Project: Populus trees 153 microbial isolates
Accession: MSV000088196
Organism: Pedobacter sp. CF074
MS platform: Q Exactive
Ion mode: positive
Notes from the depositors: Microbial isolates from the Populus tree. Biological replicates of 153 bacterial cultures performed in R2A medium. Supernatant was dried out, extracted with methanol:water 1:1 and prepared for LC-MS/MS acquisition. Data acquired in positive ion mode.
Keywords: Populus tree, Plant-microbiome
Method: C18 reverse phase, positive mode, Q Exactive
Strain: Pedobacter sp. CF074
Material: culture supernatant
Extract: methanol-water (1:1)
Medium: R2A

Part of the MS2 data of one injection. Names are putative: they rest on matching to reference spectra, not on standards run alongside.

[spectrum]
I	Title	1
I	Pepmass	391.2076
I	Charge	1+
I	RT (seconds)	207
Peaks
1. 391.2086/11 [C17H31N2O8+ (precursor)]
2. 373.1973/14 [C17H29N2O7+ (loss of H2O)]
3. 293.1345/98 [C11H21N2O7+ (loss of C6H10O)]
4. 275.1239/100 [C11H19N2O6+]
5. 257.1136/15 [C11H17N2O5+]
6. 217.1913/32 [C11H25N2O2+]
7. 203.1392/20 [C9H19N2O3+]
8. 149.0235/14 [C8H5O3+]
9. 119.1180/37 [C5H15N2O+]
10. 102.0914/24 [C5H12NO+]
Call: Ion C17H31N2O8+, likely [M+H]+ of C17H30N2O8; structure open.

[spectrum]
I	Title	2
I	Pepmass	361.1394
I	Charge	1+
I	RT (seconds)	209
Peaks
1. 361.1396/41 [C18H21N2O6+ (precursor)]
2. 343.1291/20 [C18H19N2O5+ (loss of H2O)]
3. 333.1447/32 [C17H21N2O5+ (loss of CO)]
4. 315.1340/23 [C17H19N2O4+ (loss of CH2O2)]
5. 301.1184/71 [C16H17N2O4+ (loss of C2H4O2)]
6. 283.1078/48 [C16H15N2O3+ (loss of C2H6O3)]
7. 274.1269/7
8. 273.1235/100 [C15H17N2O3+ (loss of C3H4O3)]
9. 255.1129/37 [C15H15N2O2+]
10. 178.0863/13 [C10H12NO2+]
Call: Ion C18H21N2O6+, likely [M+H]+ of C18H20N2O6; structure open.
Chance of each structure for C18H20N2O6 [M+H]+: 9% CC1=C(CCC(=O)O)C(=Cc2[nH]c(C=O)c(C)c2CCC(=O)O)NC1=O (in silico) | 3% Cc1c(-c2[nH]c(C=O)c(CCC(=O)O)c2C)[nH]c(C=O)c1CCC(=O)O (in silico) | 3% Cc1c(C=O)[nH]c(-c2[nH]c(C=O)c(C)c2CCC(=O)O)c1CCC(=O)O (in silico) | 85% not listed

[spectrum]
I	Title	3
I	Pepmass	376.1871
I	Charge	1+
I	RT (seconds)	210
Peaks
1. 376.1858/12 [C19H26N3O5+ (precursor)]
2. 358.1763/12 [C19H24N3O4+ (loss of H2O)]
3. 245.1498/44 [C11H21N2O4+]
4. 229.1549/72 [C11H21N2O3+]
5. 229.1186/24 [C10H17N2O4+]
6. 217.1338/12 [C13H17N2O+]
7. 199.1077/13 [C9H15N2O3+]
8. 158.1178/10 [C8H16NO2+]
9. 130.0652/100 [C9H8N+]
10. 120.0807/9 [C8H10N+]
Call: Ion C19H26N3O5+, likely [M+H]+ of C19H25N3O5; structure open.

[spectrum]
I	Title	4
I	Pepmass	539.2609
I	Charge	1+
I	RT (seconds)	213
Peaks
1. 539.2617/19 [C27H35N6O6+ (precursor)]
2. 496.2750/21
3. 495.2718/100 [C26H35N6O4+ (loss of CO2)]
4. 478.2454/14 [C26H32N5O4+ (loss of CH3NO2)]
5. 436.2235/10 [C25H30N3O4+]
6. 348.2033/27 [C17H26N5O3+]
7. 339.1706/9 [C20H23N2O3+]
8. 285.1712/11 [C16H21N4O+]
9. 183.1242/23 [C8H15N4O+]
10. 141.1023/14 [C7H13N2O+]
Call: Ion C27H35N6O6+, likely [M+H]+ of C27H34N6O6; structure open. Class: Carboxylic acids and derivatives.

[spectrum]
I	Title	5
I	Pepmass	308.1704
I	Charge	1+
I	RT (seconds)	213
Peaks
1. 267.1208/7
2. 245.0471/6
3. 203.0912/9 [C9H15O5+]
4. 189.0761/22 [C8H13O5+]
5. 158.0530/4
6. 157.0497/100 [C7H9O4+]
7. 143.0340/19 [C6H7O4+]
Call: Ion C13H26NO7+, likely [M+NH4]+ of C13H22O7; structure open.

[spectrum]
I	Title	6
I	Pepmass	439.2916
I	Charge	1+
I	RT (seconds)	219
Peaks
1. 439.2924/10 [C22H39N4O5+ (precursor)]
2. 398.1689/6
3. 393.2868/10 [C21H37N4O3+ (loss of CH2O2)]
4. 327.2115/11
5. 326.2078/100 [C16H28N3O4+]
6. 308.1972/9 [C16H26N3O3+]
7. 229.1550/71 [C11H21N2O3+]
8. 211.1443/57 [C11H19N2O2+]
9. 195.1129/7 [C10H15N2O2+]
10. 183.1494/44 [C10H19N2O+]
Call: Ion C22H39N4O5+, likely [M+H]+ of C22H38N4O5; structure open. Class: Polypeptides.
Chance of each structure for C22H38N4O5 [M+H]+: 9% CC(C)CC(N)C(=O)N1CCCC1C(=O)N1CCCC1C(=O)NC(CC(C)C)C(=O)O | 7% CCC(C)C(N)C(=O)N1CCCC1C(=O)N1CCCC1C(=O)NC(CC(C)C)C(=O)O (in silico) | 4% CCC(C)C(NC(=O)C1CCCN1C(=O)C1CCCN1C(=O)C(N)CC(C)C)C(=O)O (in silico) | 4% CCC(C)C(N)C(=O)N1CCCC1C(=O)N1CCCC1C(=O)NC(C(=O)O)C(C)CC (in silico) | 76% not listed

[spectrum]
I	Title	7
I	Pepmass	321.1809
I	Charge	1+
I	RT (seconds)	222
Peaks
1. 321.1822/12 [C17H25N2O4+ (precursor)]
2. 277.1298/8
3. 275.1752/4
4. 174.1127/13 [C8H16NO3+]
5. 163.0948/7
6. 162.0915/100 [C10H12NO+]
7. 144.0808/7 [C10H10N+]
8. 134.0965/6 [C9H12N+]
9. 120.0808/7 [C8H10N+]
Call: Ion C17H25N2O4+, likely [M+H]+ of C17H24N2O4; structure open. Class: Carboxylic acids and derivatives.

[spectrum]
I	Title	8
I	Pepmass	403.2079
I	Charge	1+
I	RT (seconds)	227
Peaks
1. 385.1974/19 [C18H29N2O7+ (loss of H2O)]
2. 275.1240/100 [C11H19N2O6+]
3. 257.1134/29 [C11H17N2O5+]
4. 229.1913/50 [C12H25N2O2+]
5. 229.1186/15 [C10H17N2O4+]
6. 203.1392/26 [C9H19N2O3+]
7. 194.0813/17 [C10H12NO3+]
8. 119.1180/29 [C5H15N2O+]
9. 111.0805/52 [C7H11O+]
10. 102.0914/18 [C5H12NO+]
Call: Ion C18H31N2O8+, likely [M+H]+ of C18H30N2O8; structure open.

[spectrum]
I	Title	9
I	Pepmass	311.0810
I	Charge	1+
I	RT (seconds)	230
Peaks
1. 311.0811/100 [C12H15N4O4S+ (precursor)]
2. 246.1071/1
3. 245.1035/15 [C12H13N4O2+ (loss of H2O2S)]
4. 218.0232/9 [C6H8N3O4S+ (*S(=O)(=O)Nc1cc(OC)nc(OC)n1)]
5. 157.0150/1
6. 156.0769/31 [C6H10N3O2+ (*Nc1cc(OC)nc(OC)n1)]
7. 156.0115/33 [C6H6NO2S+ (*S(=O)(=O)c1ccc(N)cc1)]
8. 155.0690/1
9. 108.0444/7 [C6H6NO+]
Call: C12H14N4O4S, seen as [M+H]+. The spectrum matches Sulfadimethoxine, c1cc(S(=O)(=O)Nc2cc(OC)nc(OC)n2)ccc1N (MSI level 2). (Benzenoids > Benzene and substituted derivatives)

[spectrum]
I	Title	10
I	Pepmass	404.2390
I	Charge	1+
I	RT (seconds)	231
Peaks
1. 341.2077/43 [C17H29N2O5+ (loss of CH5NO2)]
2. 292.1506/42 [C11H22N3O6+]
3. 275.1241/100 [C11H19N2O6+]
4. 274.1400/85 [C11H20N3O5+]
5. 257.1135/33 [C11H17N2O5+]
6. 231.2070/93 [C12H27N2O2+]
7. 229.1187/70 [C10H17N2O4+]
8. 211.1080/40 [C10H15N2O3+]
9. 203.1393/40 [C9H19N2O3+]
10. 119.1181/35 [C5H15N2O+]
Call: Tentative composition C18H34N3O7+.

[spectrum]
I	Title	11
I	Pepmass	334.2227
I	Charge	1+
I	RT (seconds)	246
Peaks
1. 293.1363/24
2. 169.0864/11 [C9H13O3+]
3. 137.0964/15 [C9H13O+]
4. 131.0704/12
5. 130.0653/37
6. 123.0806/22 [C8H11O+]
7. 115.0755/20 [C6H11O2+]
8. 113.0598/100 [C6H9O2+]
9. 111.0806/27 [C7H11O+]
10. 101.0600/29 [C5H9O2+]
Call: Ion formula C16H32NO6+; adduct and structure open.

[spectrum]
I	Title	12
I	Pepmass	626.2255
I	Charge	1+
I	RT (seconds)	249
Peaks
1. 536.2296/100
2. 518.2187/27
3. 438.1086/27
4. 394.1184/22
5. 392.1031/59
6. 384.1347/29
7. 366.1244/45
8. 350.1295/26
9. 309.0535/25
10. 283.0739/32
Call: Unknown.

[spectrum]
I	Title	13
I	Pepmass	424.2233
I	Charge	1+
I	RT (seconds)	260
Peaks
1. 307.1443/12 [C19H19N2O2+]
2. 280.1530/13
3. 279.1494/100 [C18H19N2O+]
4. 277.1549/22 [C15H21N2O3+]
5. 252.1579/6
6. 251.1545/52 [C17H19N2+]
7. 222.1279/8 [C16H16N+]
8. 134.0965/24 [C9H12N+]
9. 132.0809/75 [C9H10N+]
10. 120.0809/45 [C8H10N+]
Call: Ion C24H30N3O4+, likely [M+H]+ of C24H29N3O4; structure open. Class: Carboxylic acids and derivatives.

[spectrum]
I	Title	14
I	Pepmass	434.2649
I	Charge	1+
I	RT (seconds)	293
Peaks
1. 303.1704/10 [C17H23N2O3+]
2. 276.1791/10
3. 275.1756/97 [C16H23N2O2+]
4. 257.1650/18 [C16H21N2O+]
5. 245.1863/9 [C12H25N2O3+]
6. 229.1702/14 [C15H21N2+]
7. 163.0948/5
8. 162.0915/100 [C10H12NO+]
9. 128.1071/10 [C7H14NO+]
10. 120.0809/51 [C8H10N+]
Call: Ion C23H36N3O5+, likely [M+H]+ of C23H35N3O5; structure open.

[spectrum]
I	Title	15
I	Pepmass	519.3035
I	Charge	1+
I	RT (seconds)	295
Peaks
1. 501.3279/24
2. 407.2141/31 [C16H31N4O8+]
3. 389.2033/100 [C16H29N4O7+]
4. 361.2084/27 [C15H29N4O6+]
5. 341.2075/25 [C17H29N2O5+]
6. 275.1238/45 [C11H19N2O6+]
7. 245.2226/30 [C13H29N2O2+]
8. 231.2070/57 [C12H27N2O2+]
9. 229.1185/38 [C10H17N2O4+]
10. 119.1180/53 [C5H15N2O+]
Call: Ion C23H43N4O9+, likely [M+H]+ of C23H42N4O9; structure open.

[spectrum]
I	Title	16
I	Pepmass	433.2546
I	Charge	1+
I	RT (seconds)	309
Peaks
1. 415.2440/11 [C20H35N2O7+ (loss of H2O)]
2. 293.1344/96 [C11H21N2O7+]
3. 276.1275/7
4. 275.1238/100 [C11H19N2O6+]
5. 259.2382/34 [C14H31N2O2+]
6. 257.1133/15 [C11H17N2O5+]
7. 203.1391/19 [C9H19N2O3+]
8. 194.0812/8 [C10H12NO3+]
9. 119.1180/37 [C5H15N2O+]
10. 102.0914/22 [C5H12NO+]
Call: Ion C20H37N2O8+, likely [M+H]+ of C20H36N2O8; structure open.

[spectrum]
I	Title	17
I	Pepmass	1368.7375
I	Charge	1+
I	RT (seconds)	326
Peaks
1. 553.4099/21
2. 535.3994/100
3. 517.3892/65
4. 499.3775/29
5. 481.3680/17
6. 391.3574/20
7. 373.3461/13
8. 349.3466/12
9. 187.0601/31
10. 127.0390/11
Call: Not annotated.

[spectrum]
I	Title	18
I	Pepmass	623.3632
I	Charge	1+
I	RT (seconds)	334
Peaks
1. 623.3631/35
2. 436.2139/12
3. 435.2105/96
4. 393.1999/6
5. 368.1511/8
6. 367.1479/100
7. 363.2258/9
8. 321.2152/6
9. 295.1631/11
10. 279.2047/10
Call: No annotation.

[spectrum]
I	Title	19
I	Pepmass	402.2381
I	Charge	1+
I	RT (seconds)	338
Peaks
1. 385.2325/5
2. 384.2284/31 [C22H30N3O3+ (loss of H2O)]
3. 289.1550/6 [C16H21N2O3+]
4. 271.2018/14 [C14H27N2O3+]
5. 269.1856/4
6. 256.1740/8
7. 255.1705/100 [C13H23N2O3+]
8. 243.1494/14 [C15H19N2O+]
9. 158.0602/6 [C10H8NO+]
10. 130.0652/65 [C9H8N+]
Call: Ion C22H32N3O4+, likely [M+H]+ of C22H31N3O4; structure open. Class: Carboxylic acids and derivatives.

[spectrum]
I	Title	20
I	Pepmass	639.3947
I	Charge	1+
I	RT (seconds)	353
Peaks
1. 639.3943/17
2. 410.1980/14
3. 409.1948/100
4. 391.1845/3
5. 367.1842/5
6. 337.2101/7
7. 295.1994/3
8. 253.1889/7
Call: No confident match or formula.
